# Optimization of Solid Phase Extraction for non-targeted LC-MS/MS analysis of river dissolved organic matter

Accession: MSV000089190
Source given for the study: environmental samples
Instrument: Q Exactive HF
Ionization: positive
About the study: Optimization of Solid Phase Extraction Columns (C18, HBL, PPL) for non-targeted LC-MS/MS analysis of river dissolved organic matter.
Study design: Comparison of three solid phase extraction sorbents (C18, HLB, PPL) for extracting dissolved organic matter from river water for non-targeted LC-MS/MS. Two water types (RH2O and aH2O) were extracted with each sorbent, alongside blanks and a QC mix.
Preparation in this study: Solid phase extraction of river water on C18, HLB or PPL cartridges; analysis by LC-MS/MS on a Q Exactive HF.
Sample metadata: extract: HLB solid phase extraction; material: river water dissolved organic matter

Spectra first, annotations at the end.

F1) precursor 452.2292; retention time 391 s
57.0706 (2), 74.0971 (15), 153.0700 (5, C12H9+), 154.1227 (2, C9H16NO+), 178.0779 (10), 179.0854 (11, C14H11+), 180.0808 (21, C13H10N+), 190.0649 (18, C14H8N+), 191.0727 (3), 192.0680 (3), 200.1281 (3, C10H18NO3+), 206.0838 (11, C14H10N2+•), 207.0917 (100, C14H11N2+), 235.0981 (48, C14H11N4+ (*Cc1ccc(-c2ccccc2-c2nn[nH]n2)cc1)), 306.1723 (2)
F2) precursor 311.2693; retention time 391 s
55.0550 (7, C4H7+), 69.0705 (5, C5H9+), 81.0706 (4, C6H9+), 83.0862 (10, C6H11+), 93.0704 (3), 95.0860 (5, C7H11+), 100.1125 (100, C6H14N+), 107.0860 (4, C8H11+), 109.0650 (3), 109.1017 (3), 119.0863 (2), 121.1016 (4), 145.1011 (4), 161.1315 (3), 166.1593 (11, C11H20N+), 171.1172 (3), 195.1175 (3), 197.1327 (3), 212.1644 (10, C12H22NO2+), 223.1505 (3), 265.1234 (5), 265.1598 (7), 269.1548 (3), 283.1343 (3), 293.1182 (3), 293.1552 (7), 293.2585 (37, C18H33N2O+), 311.2692 (46, precursor)
F3) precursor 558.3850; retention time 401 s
57.0340 (7, C3H5O+), 59.0498 (38, C3H7O+), 73.0288 (13, C3H5O2+), 74.0971 (26), 87.0446 (100, C4H7O2+), 89.0601 (29, C4H9O2+), 89.9151 (4), 94.0285 (4), 117.0911 (7, C6H13O2+), 127.0752 (17, C7H11O2+), 129.0909 (10, C7H13O2+), 131.0699 (11, C6H11O3+), 175.0971 (20, C8H15O4+), 233.1386 (10, C11H21O5+)
F4) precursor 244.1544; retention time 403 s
84.0813 (100, C5H10N+), 98.0604 (3), 128.0709 (15, C6H10NO2+), 144.1020 (87, C7H14NO2+), 170.0816 (2), 217.8774 (5)
F5) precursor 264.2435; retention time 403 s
60.0563 (100), 69.0705 (59, C5H9+), 128.1183 (64, C6H14N3+), 196.1168 (6), 196.1811 (68, C11H22N3+), 246.1878 (6), 264.2435 (89, precursor)
F6) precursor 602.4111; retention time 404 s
59.0499 (40, C3H7O+), 69.0342 (6, C4H5O+), 73.0291 (28, C3H5O2+), 73.0328 (6), 74.0970 (20), 85.0654 (9, C5H9O+), 87.0446 (100, C4H7O2+), 89.0602 (70, C4H9O2+), 103.0385 (10, C4H7O3+), 113.0599 (29, C6H9O2+), 117.0914 (10, C6H13O2+), 127.0752 (15, C7H11O2+), 129.0906 (7, C7H13O2+), 131.0704 (17, C6H11O3+), 133.0861 (47, C6H13O3+), 216.9618 (5), 219.1225 (35, C10H19O5+), 303.3312 (10), 346.8599 (6)
F7) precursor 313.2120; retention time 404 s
114.0916 (2), 218.1431 (5), 225.1597 (100, C12H21N2O2+), 267.1379 (2), 267.1739 (3), 267.2068 (5, C15H27N2O2+), 295.2017 (77, C16H27N2O3+)
F8) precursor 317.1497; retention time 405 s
57.0704 (8, C4H9+), 69.0704 (9, C5H9+), 74.0970 (54, C4H12N+), 81.0703 (12, C6H9+), 93.0700 (8, C7H9+), 95.0857 (11, C7H11+), 103.0391 (14, C4H7O3+), 107.0857 (9, C8H11+), 109.1014 (7, C8H13+), 119.0854 (8, C9H11+), 121.1012 (10, C9H13+), 135.0800 (7, C9H11O+), 145.1010 (8, C11H13+), 152.0707 (8, C8H10NO2+), 157.1010 (9, C12H13+), 171.1173 (7, C13H15+), 183.1167 (11, C14H15+), 225.1631 (7), 229.1339 (100, C14H17N2O+), 243.1738 (7), 253.1579 (8), 253.1935 (7), 255.1478 (12), 257.1285 (56, C15H17N2O2+), 271.1421 (31), 271.1701 (9), 289.1541 (38), 299.1324 (19)
F9) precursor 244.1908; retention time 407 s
55.0548 (8, C4H7+), 57.0706 (8, C4H9+), 67.0549 (9, C5H7+), 69.0706 (10, C5H9+), 71.0862 (4), 79.0545 (3), 81.0705 (20, C6H9+), 83.0860 (24, C6H11+), 93.0703 (8, C7H9+), 95.0859 (19, C7H11+), 97.0652 (7, C6H9O+), 97.1015 (11, C7H13+), 100.0761 (5, C5H10NO+), 107.0859 (13, C8H11+), 109.1015 (4, C8H13+), 111.0805 (7, C7H11O+), 114.0915 (4, C6H12NO+), 121.1015 (12, C9H13+), 124.1123 (5, C8H14N+), 125.0964 (4), 134.0965 (4, C9H12N+), 163.1480 (26, C12H19+), 173.1322 (8, C13H17+), 180.1747 (44, C12H22N+), 181.1585 (11, C12H21O+), 198.1853 (11, C12H24NO+), 208.1701 (4, C13H22NO+), 226.1802 (100, C13H24NO2+)
F10) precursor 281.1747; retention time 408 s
69.0703 (15, C5H9+), 81.0702 (16, C6H9+), 95.0859 (24, C7H11+), 97.0647 (12, C6H9O+), 105.0698 (14, C8H9+), 107.0856 (14, C8H11+), 109.1012 (20, C8H13+), 119.0857 (28, C9H11+), 121.1013 (26, C9H13+), 133.1011 (26, C10H13+), 137.0958 (19, C9H13O+), 147.1163 (20, C11H15+), 149.0959 (38, C10H13O+), 157.1010 (30), 159.1168 (35, C12H15+), 173.1323 (33, C13H17+), 175.1120 (27, C12H15O+), 175.1482 (100, C13H19+), 189.1638 (23, C14H21+), 191.1787 (24), 199.1474 (52), 203.1423 (15), 217.1587 (83, C15H21O+), 219.1740 (92, C15H23O+), 235.1696 (49, C15H23O2+), 245.1532 (66, C16H21O2+), 263.1628 (30), 266.9985 (18)
F11) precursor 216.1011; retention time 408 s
79.0062 (7), 96.0560 (11, C4H6N3+), 104.0015 (6), 132.0323 (9, C4H7ClN3+), 138.1028 (3, C7H12N3+), 146.0226 (5), 170.0965 (2), 174.0541 (91, C5H9ClN5+), 174.0903 (3), 216.1010 (100, precursor)
F12) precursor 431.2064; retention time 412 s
69.0703 (2), 70.0656 (4), 74.0968 (6), 79.0547 (4, C6H7+), 83.0494 (3), 85.0652 (3), 89.9290 (3), 91.0545 (4), 93.0703 (4, C7H9+), 95.0856 (3), 105.0702 (4), 107.0859 (27, C8H11+), 109.0648 (3), 109.1014 (3), 119.0858 (100, C9H11+), 121.1012 (3), 133.0646 (6, C9H9O+), 135.0807 (27, C9H11O+), 147.0806 (3), 151.0746 (3), 159.0814 (3), 161.0960 (3), 163.0745 (3), 177.0898 (4), 213.1289 (3), 225.1268 (3), 229.1217 (3), 431.2032 (3, precursor)
F13) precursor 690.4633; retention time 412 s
59.0498 (29, C3H7O+), 59.0527 (5), 73.0290 (14, C3H5O2+), 74.0968 (7), 85.0652 (7, C5H9O+), 87.0446 (67, C4H7O2+), 89.0602 (100, C4H9O2+), 99.0805 (7, C6H11O+), 113.0598 (20, C6H9O2+), 127.0748 (8, C7H11O2+), 131.0702 (11, C6H11O3+), 133.0860 (50, C6H13O3+), 184.0384 (5), 217.2159 (9, C13H29O2+), 217.2410 (33), 303.3121 (8), 303.3463 (7), 336.9771 (6), 575.9950 (6)
F14) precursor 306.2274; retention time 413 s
57.0342 (100, C3H5O+), 59.0500 (8, C3H7O+), 81.0710 (6), 91.0150 (4), 96.9272 (4), 97.0654 (6, C6H9O+), 99.0811 (8, C6H11O+), 109.1007 (4, C8H13+), 115.0754 (19, C6H11O2+), 157.1228 (10, C9H17O2+), 218.2466 (21), 260.1686 (7), 288.1622 (5), 303.3297 (7)
F15) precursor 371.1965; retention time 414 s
56.0502 (3), 74.0972 (3), 81.0703 (2), 91.0542 (6, C7H7+), 102.0552 (5, C4H8NO2+), 107.0857 (2), 109.0648 (2), 110.0966 (32, C7H12N+), 117.0701 (100, C9H9+), 138.0915 (11, C8H12NO+), 160.1120 (36, C11H14N+), 188.1067 (2), 206.1178 (15, C12H16NO2+), 209.1284 (96, C11H17N2O2+), 297.1958 (47, C19H25N2O+), 325.1874 (4), 353.1808 (4)
F16) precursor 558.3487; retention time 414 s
55.0184 (3), 57.0342 (4), 59.0499 (100, C3H7O+), 67.0553 (2), 69.0702 (3), 73.0290 (57, C3H5O2+), 74.0969 (11), 80.9551 (2), 87.0441 (3), 89.0600 (6, C4H9O2+), 103.0391 (7, C4H7O3+), 103.0756 (14, C5H11O2+), 113.0602 (11, C6H9O2+), 115.0757 (3), 117.0550 (38, C5H9O3+), 117.0907 (5, C6H13O2+), 127.0753 (3), 131.0704 (76, C6H11O3+), 133.0856 (4), 175.0954 (3), 177.9388 (2), 178.1262 (2), 271.2321 (2), 303.3196 (4), 529.9924 (3)
F17) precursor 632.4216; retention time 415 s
57.0341 (14, C3H5O+), 59.0499 (49, C3H7O+), 73.0288 (6, C3H5O2+), 74.0970 (12), 75.0445 (8, C3H7O2+), 87.0446 (11, C4H7O2+), 89.0600 (14, C4H9O2+), 103.0393 (100, C4H7O3+), 103.0754 (4, C5H11O2+), 115.0756 (10, C6H11O2+), 117.0549 (4), 117.0910 (11, C6H13O2+), 133.0860 (8, C6H13O3+), 163.0961 (4, C7H15O4+), 218.1237 (20), 303.3229 (6), 435.0703 (4), 590.2581 (4)
F18) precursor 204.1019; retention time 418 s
109.0651 (1), 147.0679 (14, C9H9NO+•), 148.0754 (2), 148.1120 (3, C10H14N+), 160.1120 (2), 175.0628 (55, C10H9NO2+•), 176.0706 (38, C10H10NO2+), 176.1057 (2), 204.1019 (100, precursor)
F19) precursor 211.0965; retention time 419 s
67.0546 (3, C5H7+), 69.0704 (2, C5H9+), 71.0496 (2, C4H7O+), 81.0703 (5, C6H9+), 83.0858 (4, C6H11+), 91.0546 (2, C7H7+), 95.0860 (23, C7H11+), 99.0443 (2, C5H7O2+), 105.0698 (2, C8H9+), 107.0859 (3, C8H11+), 109.0651 (16, C7H9O+), 109.1010 (3, C8H13+), 111.0439 (3, C6H7O2+), 123.0805 (14, C8H11O+), 123.1168 (2, C9H15+), 151.0754 (39, C9H11O2+), 151.1124 (2), 153.0912 (6, C9H13O2+), 155.0851 (3), 165.0536 (2), 165.1270 (2), 169.0861 (15, C9H13O3+), 169.1008 (3), 183.1162 (3), 193.1024 (2), 193.1577 (2), 196.0732 (4), 211.0960 (100, precursor)
F20) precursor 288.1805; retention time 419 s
57.0706 (39, C4H9+), 69.0705 (10, C5H9+), 71.0861 (58, C5H11+), 81.0676 (3), 84.0450 (3), 88.0398 (16, C3H6NO2+), 98.0243 (6, C4H4NO2+), 104.0344 (4, C3H6NO3+), 113.0466 (3), 116.0344 (25, C4H6NO3+), 118.0502 (5, C4H8NO3+), 130.0499 (100, C5H8NO3+), 130.9182 (3), 140.0347 (4, C6H6NO3+), 142.1590 (7, C9H20N+), 158.0449 (11, C6H8NO4+), 181.1531 (4), 183.8251 (3), 186.1501 (5, C10H20NO2+), 202.0865 (4), 210.1485 (6, C12H20NO2+), 228.1595 (51, C12H22NO3+), 270.1697 (25, C14H24NO4+)

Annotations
F1 (452.2292): [M+H]+ of Valeryl-4-hydroxyvalsartan (C24H29N5O4); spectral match. CC(C)C(C(=O)O)N(Cc1ccc(-c2ccccc2-c2nn[nH]n2)cc1)C(=O)CCC(C)O. (Organic acids and derivatives > Carboxylic acids and derivatives)
F2 (311.2693): Ion formula C18H35N2O2+; adduct and structure open.
F3 (558.3850): Ion formula C26H56NO11+; adduct and structure open. (p = 0.96)
F4 (244.1544): Ion formula C12H22NO4+; adduct and structure open. Class: Piperidines.
F5 (264.2435): Likely formula C16H29N3 ([M+H]+, ion C16H30N3+). (p = 0.95).
Possible structures for C16H29N3 [M+H]+ (probability): 1,2,3-tris(3-methylbut-2-enyl)guanidine, CC(C)=CCN=C(NCC=C(C)C)NCC=C(C)C: 0.15 | CC(C)=CCNC(=N)N(CC=C(C)C)CC=C(C)C (in silico): 0.04 | not listed: 0.81
F6 (602.4111): Ion formula C28H60NO12+; adduct and structure open. Class: Carboxylic acids and derivatives.
F7 (313.2120): Ion formula C16H29N2O4+; adduct and structure open. (p = 0.98)
F8 (317.1497): Tentative composition C17H21N2O4+. (p = 0.63)
F9 (244.1908): Likely formula C13H25NO3 ([M+H]+, ion C13H26NO3+). Class: Fatty Acyls. (p = 0.98).
Possible structures for C13H25NO3 [M+H]+ (probability): 13-amino-13-oxotridecanoic acid, NC(=O)CCCCCCCCCCCC(=O)O (in silico): 0.21 | not listed: 0.79
F10 (281.1747): Likely formula C16H24O4 ([M+H]+, ion C16H25O4+).
F11 (216.1011): Atrazine, C8H14ClN5, [M+H]+, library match (level 2). SMILES CCNc1nc(Cl)nc(NC(C)C)n1. Belongs to Triazines.
F12 (431.2064): Ion formula C24H31O7+; adduct and structure open. (p = 0.98)
F13 (690.4633): Likely formula C32H64O14 ([M+NH4]+, ion C32H68NO14+).
F14 (306.2274): Likely formula C15H28O5 ([M+NH4]+, ion C15H32NO5+). (p = 0.94)
F15 (371.1965): Ion formula C21H27N2O4+; adduct and structure open. Class: Carboxylic acids and derivatives.
F16 (558.3487): Likely formula C25H48O12 ([M+NH4]+, ion C25H52NO12+). Class: Carboxylic acids and derivatives.
Possible structures for C25H48O12 [M+NH4]+ (probability): CCOC(=O)CCOCCOCCOCCOCCOCCOCCOCCOCC(=O)OC(C)(C)C: 0.06 | CCOC(=O)COCCOCCOCCOCCOCCOCCOCCOCCC(=O)OC(C)(C)C (in silico): 0.05 | not listed: 0.89
F17 (632.4216): Likely formula C29H58O13 ([M+NH4]+, ion C29H62NO13+). Class: Carboxylic acids and derivatives.
F18 (204.1019): Likely formula C12H13NO2 ([M+H]+, ion C12H14NO2+). Class: Coumarins and derivatives.
F19 (211.0965): Likely formula C11H14O4 ([M+H]+, ion C11H15O4+).
F20 (288.1805): Likely formula C14H25NO5 ([M+H]+, ion C14H26NO5+). Class: Carboxylic acids and derivatives.
